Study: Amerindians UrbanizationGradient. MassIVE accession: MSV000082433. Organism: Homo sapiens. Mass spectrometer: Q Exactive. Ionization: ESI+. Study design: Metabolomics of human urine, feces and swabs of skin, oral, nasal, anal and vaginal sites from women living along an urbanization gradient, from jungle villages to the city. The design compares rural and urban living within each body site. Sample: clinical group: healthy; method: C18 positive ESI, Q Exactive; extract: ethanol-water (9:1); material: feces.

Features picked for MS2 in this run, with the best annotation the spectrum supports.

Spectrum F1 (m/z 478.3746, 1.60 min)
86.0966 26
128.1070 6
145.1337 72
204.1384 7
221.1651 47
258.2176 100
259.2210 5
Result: Unassigned.

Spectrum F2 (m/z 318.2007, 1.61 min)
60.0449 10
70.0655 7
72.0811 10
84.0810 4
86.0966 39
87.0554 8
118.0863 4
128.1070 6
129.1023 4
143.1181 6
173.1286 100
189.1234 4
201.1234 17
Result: Likely formula C14H27N3O5 ([M+H]+, ion C14H28N3O5+). Class: Carboxylic acids and derivatives. (p = 0.98).
Structure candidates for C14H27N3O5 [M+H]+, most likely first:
  35% Ser-Ile-Val, CCC(C)C(NC(=O)C(N)CO)C(=O)NC(C(=O)O)C(C)C
  11% Ser-Leu-Val, CC(C)CC(NC(=O)C(N)CO)C(=O)NC(C(=O)O)C(C)C
  54% something else
Peak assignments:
  60.0449 C2H6NO+
  70.0655 C4H8N+
  72.0811 C4H10N+
  84.0810 C5H10N+
  86.0966 C5H12N+
  87.0554 C3H7N2O+
  118.0863 C5H12NO2+
  128.1070 C7H14NO+
  129.1023 C6H13N2O+
  143.1181 C7H15N2O+
  173.1286 C8H17N2O2+
  189.1234 C8H17N2O3+
  201.1234 C9H17N2O3+

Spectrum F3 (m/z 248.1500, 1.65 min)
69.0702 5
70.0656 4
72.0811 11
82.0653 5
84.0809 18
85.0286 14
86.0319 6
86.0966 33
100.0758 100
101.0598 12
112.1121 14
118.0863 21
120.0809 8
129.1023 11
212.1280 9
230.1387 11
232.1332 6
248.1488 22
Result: Likely formula C11H21NO5 ([M+H]+, ion C11H22NO5+). (p = 0.96).
Structure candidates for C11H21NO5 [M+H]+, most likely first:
  14% 5-[(2,4-dihydroxy-3,3-dimethylbutanoyl)amino]pentanoic acid, CC(C)(CO)C(O)C(=O)NCCCCC(=O)O (in silico)
  3% CC(O)C(=O)CCNC(=O)C(O)C(C)(C)CO
  83% something else
Peak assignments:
  69.0702 C5H9+
  70.0656 C4H8N+
  72.0811 C4H10N+
  82.0653 C5H8N+
  84.0809 C5H10N+
  85.0286 C4H5O2+
  86.0966 C5H12N+
  100.0758 C5H10NO+
  101.0598 C5H9O2+
  112.1121 C7H14N+
  118.0863 C5H12NO2+
  120.0809 C8H10N+
  212.1280 C11H18NO3+ loss of 2 H2O
  230.1387 C11H20NO4+ loss of H2O
  248.1488 C11H22NO5+ precursor

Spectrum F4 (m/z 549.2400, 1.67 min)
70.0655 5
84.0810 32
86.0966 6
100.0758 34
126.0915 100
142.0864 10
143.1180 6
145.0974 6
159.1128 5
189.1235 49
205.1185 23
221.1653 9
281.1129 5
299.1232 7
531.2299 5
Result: Likely formula C22H36N4O12 ([M+H]+, ion C22H37N4O12+). (p = 0.99).
Structure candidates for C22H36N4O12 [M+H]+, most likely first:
  16% CC(=O)NCCCCC(NC(=O)CC(O)(CC(=O)NC(CCCCN(O)C(C)=O)C(=O)O)C(=O)O)C(=O)O (in silico)
  84% something else
Peak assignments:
  70.0655 C4H8N+
  84.0810 C5H10N+
  86.0966 C5H12N+
  100.0758 C5H10NO+
  126.0915 C7H12NO+
  142.0864 C7H12NO2+
  143.1180 C7H15N2O+
  145.0974 C6H13N2O2+
  159.1128 C7H15N2O2+
  189.1235 C8H17N2O3+
  205.1185 C8H17N2O4+
  221.1653 C13H21N2O+
  281.1129 C13H17N2O5+
  299.1232 C13H19N2O6+
  531.2299 C22H35N4O11+ loss of H2O

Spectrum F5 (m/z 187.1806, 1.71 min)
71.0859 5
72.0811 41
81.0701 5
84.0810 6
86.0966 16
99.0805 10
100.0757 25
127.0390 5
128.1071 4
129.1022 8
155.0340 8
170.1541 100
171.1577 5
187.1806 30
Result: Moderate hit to putrescine-C6:0, C(=O)(CCCCC)NCCCCN; C10H22N2O as [M+H]+. The formula is firmer than the structure.
Peak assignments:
  71.0859 C5H11+
  72.0811 C4H10N+
  81.0701 C6H9+
  99.0805 C6H11O+ loss of C4H12N2
  128.1071 C7H14NO+ loss of C3H9N
  170.1541 C10H20NO+ loss of NH3
  187.1806 C10H23N2O+ precursor

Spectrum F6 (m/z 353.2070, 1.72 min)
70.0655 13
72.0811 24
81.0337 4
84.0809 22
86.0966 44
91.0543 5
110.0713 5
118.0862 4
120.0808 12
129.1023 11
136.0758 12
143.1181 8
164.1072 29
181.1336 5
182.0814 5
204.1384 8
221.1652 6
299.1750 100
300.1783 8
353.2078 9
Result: Level 4: C18H28N2O5 | [M+H]+.
Peak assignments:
  70.0655 C4H8N+
  72.0811 C4H10N+
  81.0337 C5H5O+
  84.0809 C5H10N+
  86.0966 C5H12N+
  91.0543 C7H7+
  118.0862 C5H12NO2+
  120.0808 C8H10N+
  129.1023 C6H13N2O+
  136.0758 C8H10NO+
  143.1181 C7H15N2O+
  164.1072 C10H14NO+
  181.1336 C10H17N2O+
  182.0814 C9H12NO3+
  204.1384 C13H18NO+
  221.1652 C13H21N2O+
  299.1750 C18H23N2O2+ loss of 3 H2O
  353.2078 C18H29N2O5+ precursor

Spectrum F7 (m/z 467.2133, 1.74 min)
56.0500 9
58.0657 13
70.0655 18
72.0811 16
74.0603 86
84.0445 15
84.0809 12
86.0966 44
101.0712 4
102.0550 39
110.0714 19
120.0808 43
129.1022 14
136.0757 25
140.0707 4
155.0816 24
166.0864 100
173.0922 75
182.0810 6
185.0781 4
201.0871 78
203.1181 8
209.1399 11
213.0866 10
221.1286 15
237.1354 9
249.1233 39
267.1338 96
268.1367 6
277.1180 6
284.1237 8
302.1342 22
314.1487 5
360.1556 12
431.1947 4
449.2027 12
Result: Likely formula C21H30N4O8 ([M+H]+, ion C21H31N4O8+). (p = 0.99).
Structure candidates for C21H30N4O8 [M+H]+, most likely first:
  46% CC(N)C(=O)NC(CCC(=O)O)C(=O)NC(C(=O)NC(Cc1ccccc1)C(=O)O)C(C)O
  54% something else
Peak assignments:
  56.0500 C3H6N+
  58.0657 C3H8N+
  70.0655 C4H8N+
  72.0811 C4H10N+
  74.0603 C3H8NO+
  84.0445 C4H6NO+
  84.0809 C5H10N+
  86.0966 C5H12N+
  101.0712 C4H9N2O+
  102.0550 C4H8NO2+
  110.0714 C5H8N3+
  120.0808 C8H10N+
  129.1022 C6H13N2O+
  136.0757 C8H10NO+
  140.0707 C7H10NO2+
  155.0816 C7H11N2O2+
  166.0864 C9H12NO2+
  173.0922 C7H13N2O3+
  182.0810 C9H12NO3+
  201.0871 C8H13N2O4+
  203.1181 C12H15N2O+
  209.1399 C10H17N4O+
  213.0866 C9H13N2O4+
  221.1286 C12H17N2O2+
  237.1354 C11H17N4O2+
  249.1233 C13H17N2O3+
  267.1338 C13H19N2O4+
  277.1180 C14H17N2O4+
  284.1237 C12H18N3O5+
  302.1342 C12H20N3O6+
  314.1487 C17H20N3O3+
  360.1556 C18H22N3O5+
  431.1947 C21H27N4O6+ loss of 2 H2O
  449.2027 C21H29N4O7+ loss of H2O

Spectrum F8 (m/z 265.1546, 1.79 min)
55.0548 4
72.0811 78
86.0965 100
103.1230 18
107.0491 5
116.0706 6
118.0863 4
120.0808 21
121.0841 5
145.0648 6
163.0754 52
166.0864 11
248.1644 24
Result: Likely formula C14H20N2O3 ([M+H]+, ion C14H21N2O3+). (p = 0.97).
Peak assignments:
  55.0548 C4H7+
  72.0811 C4H10N+
  86.0965 C5H12N+
  103.1230 C5H15N2+
  107.0491 C7H7O+
  116.0706 C5H10NO2+
  118.0863 C5H12NO2+
  120.0808 C8H10N+
  145.0648 C10H9O+
  163.0754 C10H11O2+
  166.0864 C9H12NO2+ loss of C5H9NO

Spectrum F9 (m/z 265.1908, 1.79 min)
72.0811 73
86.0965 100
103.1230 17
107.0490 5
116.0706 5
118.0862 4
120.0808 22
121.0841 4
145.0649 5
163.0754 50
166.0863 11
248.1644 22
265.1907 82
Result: The ion is C15H25N2O2+. (p = 0.98).
Peak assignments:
  72.0811 C4H10N+
  86.0965 C5H12N+
  103.1230 C5H15N2+
  107.0490 C7H7O+
  116.0706 C5H10NO2+
  118.0862 C5H12NO2+
  120.0808 C8H10N+
  145.0649 C10H9O+
  163.0754 C10H11O2+
  166.0863 C9H12NO2+ loss of C6H13N
  248.1644 C15H22NO2+ loss of NH3
  265.1907 C15H25N2O2+ precursor

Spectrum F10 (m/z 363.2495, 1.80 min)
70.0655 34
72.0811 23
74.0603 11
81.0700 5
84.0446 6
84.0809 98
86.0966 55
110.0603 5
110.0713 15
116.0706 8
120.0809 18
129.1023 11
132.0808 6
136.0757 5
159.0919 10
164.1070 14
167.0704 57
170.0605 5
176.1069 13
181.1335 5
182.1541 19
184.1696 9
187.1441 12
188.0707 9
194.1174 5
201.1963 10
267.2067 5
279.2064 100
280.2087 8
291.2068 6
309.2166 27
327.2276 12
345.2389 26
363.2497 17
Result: Formula only (level 4): C17H34N2O6, [M+H]+.
Peak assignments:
  70.0655 C4H8N+
  72.0811 C4H10N+
  74.0603 C3H8NO+
  81.0700 C6H9+
  84.0446 C4H6NO+
  84.0809 C5H10N+
  86.0966 C5H12N+
  110.0603 C6H8NO+
  116.0706 C5H10NO2+
  120.0809 C8H10N+
  129.1023 C6H13N2O+
  132.0808 C9H10N+
  136.0757 C8H10NO+
  159.0919 C10H11N2+
  164.1070 C10H14NO+
  167.0704 C9H11O3+
  170.0605 C11H8NO+
  176.1069 C11H14NO+
  181.1335 C10H17N2O+
  182.1541 C11H20NO+
  184.1696 C11H22NO+
  187.1441 C9H19N2O2+
  188.0707 C11H10NO2+
  194.1174 C11H16NO2+
  201.1963 C11H25N2O+
  267.2067 C15H27N2O2+ loss of C2H8O4
  279.2064 C16H27N2O2+ loss of CH8O4
  291.2068 C17H27N2O2+ loss of H8O4
  309.2166 C17H29N2O3+ loss of 3 H2O
  327.2276 C17H31N2O4+ loss of 2 H2O
  345.2389 C17H33N2O5+ loss of H2O
  363.2497 C17H35N2O6+ precursor

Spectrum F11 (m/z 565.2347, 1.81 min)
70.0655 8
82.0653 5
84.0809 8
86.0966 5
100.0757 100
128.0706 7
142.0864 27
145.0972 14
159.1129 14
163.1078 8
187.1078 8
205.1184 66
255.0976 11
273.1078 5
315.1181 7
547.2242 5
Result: C22H36N4O13, seen as [M+H]+. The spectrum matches Aerobactin, CC(=O)N(O)CCCCC(NC(=O)CC(O)(CC(=O)NC(CCCCN(O)C(C)=O)C(=O)O)C(=O)O)C(=O)O (MSI level 2).
Peak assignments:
  82.0653 C5H8N+
  84.0809 C5H10N+
  100.0757 C5H10NO+
  128.0706 C6H10NO2+
  142.0864 C7H12NO2+
  145.0972 C6H13N2O2+
  159.1129 C7H15N2O2+
  163.1078 C6H15N2O3+
  187.1078 C8H15N2O3+
  205.1184 C8H17N2O4+ from *NC(CCCCN(O)C(C)=O)C(=O)O
  255.0976 C11H15N2O5+
  273.1078 C11H17N2O6+
  315.1181 C13H19N2O7+
  547.2242 C22H35N4O12+ loss of H2O

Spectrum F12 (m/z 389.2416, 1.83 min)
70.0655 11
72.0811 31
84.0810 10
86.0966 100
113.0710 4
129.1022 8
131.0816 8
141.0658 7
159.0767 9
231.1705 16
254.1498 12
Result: Likely formula C17H32N4O6 ([M+H]+, ion C17H33N4O6+). Class: Polypeptides. (p = 0.97).
Structure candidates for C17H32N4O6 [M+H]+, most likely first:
  16% CC(C)CC(NC(=O)C(NC(=O)CN)C(C)O)C(=O)NC(C(=O)O)C(C)C (in silico)
  84% something else
Peak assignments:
  70.0655 C4H8N+
  72.0811 C4H10N+
  84.0810 C5H10N+
  86.0966 C5H12N+
  113.0710 C5H9N2O+
  129.1022 C6H13N2O+
  131.0816 C5H11N2O2+
  141.0658 C6H9N2O2+
  159.0767 C6H11N2O3+
  231.1705 C11H23N2O3+
  254.1498 C12H20N3O3+
